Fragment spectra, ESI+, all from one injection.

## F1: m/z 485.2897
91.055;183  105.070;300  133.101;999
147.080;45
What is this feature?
Composition C29H41O6+; not identified further. Class: Benzene and substituted derivatives. (p = 1.00). Elutes at 6.0 min.
Fragment ions: 147.080 C10H11O+ | 133.101 C10H13+ | 105.070 C8H9+ | 91.055 C7H7+

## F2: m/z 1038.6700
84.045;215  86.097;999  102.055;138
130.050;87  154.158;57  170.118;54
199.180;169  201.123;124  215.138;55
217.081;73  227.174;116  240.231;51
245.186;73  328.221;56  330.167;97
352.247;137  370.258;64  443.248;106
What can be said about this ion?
Ion C52H92N7O14+, likely [M+H]+ of C52H91N7O14; structure open. Class: Peptidomimetics. (p = 0.92). Elutes at 6.1 min.
Fragment ions: 370.258 C20H36NO5+ | 245.186 C12H25N2O3+ | 201.123 C9H17N2O3+ | 199.180 C11H23N2O+ | 170.118 C9H16NO2+ | 154.158 C10H20N+ | 130.050 C5H8NO3+ | 102.055 C4H8NO2+ | 86.097 C5H12N+ | 84.045 C4H6NO+

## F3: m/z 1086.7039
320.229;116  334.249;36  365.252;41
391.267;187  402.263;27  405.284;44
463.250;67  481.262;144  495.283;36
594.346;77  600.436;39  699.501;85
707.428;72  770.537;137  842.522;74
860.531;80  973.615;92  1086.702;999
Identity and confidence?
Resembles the [M+Na]+ spectrum of Surfactin C (CC(C)CCCCCCCCCC1CC(=O)NC(CCC(=O)O)C(=O)NC(CC(C)C)C(=O)NC(CC(C)C)C(=O)NC(C(C)C)C(=O)NC(CC(=O)O)C(=O)NC(CC(C)C)C(=O)NC(CC(C)C)C(=O)O1, m/z 1058.6724); the precursor differs by +C2H4. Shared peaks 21, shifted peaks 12. Likely C55H97N7O13, observed as [M+Na]+. Likely change: C2H4 more (chain two carbons longer, or two methyls). Elutes at 6.5 min.
Fragment ions: 1086.702 C55H97N7NaO13+ precursor | 365.252 C17H34N4NaO3+ | 334.249 C19H32N3O2+ | 320.229 C13H30N5O4+

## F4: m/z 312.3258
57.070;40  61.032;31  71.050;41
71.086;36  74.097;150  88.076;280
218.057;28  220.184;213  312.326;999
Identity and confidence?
Composition C20H42NO+; not identified further. (p = 0.99). Elutes at 6.6 min.
Chance of each structure for C20H41NO [M+H]+: 4-hexadecylmorpholine, CCCCCCCCCCCCCCCCN1CCOCC1 17% | not listed 83%
Fragment ions: 312.326 C20H42NO+ precursor | 88.076 C4H10NO+ | 74.097 C4H12N+ | 71.086 C5H11+ | 71.050 C4H7O+ | 57.070 C4H9+

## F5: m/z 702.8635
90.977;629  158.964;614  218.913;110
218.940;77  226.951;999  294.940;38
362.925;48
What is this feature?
Unknown. Elutes at 6.7 min.

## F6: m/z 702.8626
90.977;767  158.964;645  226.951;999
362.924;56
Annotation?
Unknown. Elutes at 6.9 min.

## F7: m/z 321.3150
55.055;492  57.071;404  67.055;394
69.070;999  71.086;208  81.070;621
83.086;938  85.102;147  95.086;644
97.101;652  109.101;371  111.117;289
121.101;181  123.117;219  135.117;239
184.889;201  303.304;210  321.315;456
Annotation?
Composition C22H41O+; not identified further. (p = 1.00). Elutes at 6.9 min.
Fragment ions: 321.315 C22H41O+ precursor | 303.304 C22H39+ | 135.117 C10H15+ | 123.117 C9H15+ | 121.101 C9H13+ | 111.117 C8H15+ | 109.101 C8H13+ | 97.101 C7H13+ | 95.086 C7H11+ | 85.102 C6H13+ | 83.086 C6H11+ | 81.070 C6H9+ | 71.086 C5H11+ | 69.070 C5H9+ | 67.055 C5H7+ | 57.071 C4H9+ | 55.055 C4H7+

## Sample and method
Species: Bacillus subtilis
MS platform: Q Exactive HF
Preparation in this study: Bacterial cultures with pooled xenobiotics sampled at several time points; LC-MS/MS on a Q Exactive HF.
Time: time point 2
Method: Q Exactive HF
Title: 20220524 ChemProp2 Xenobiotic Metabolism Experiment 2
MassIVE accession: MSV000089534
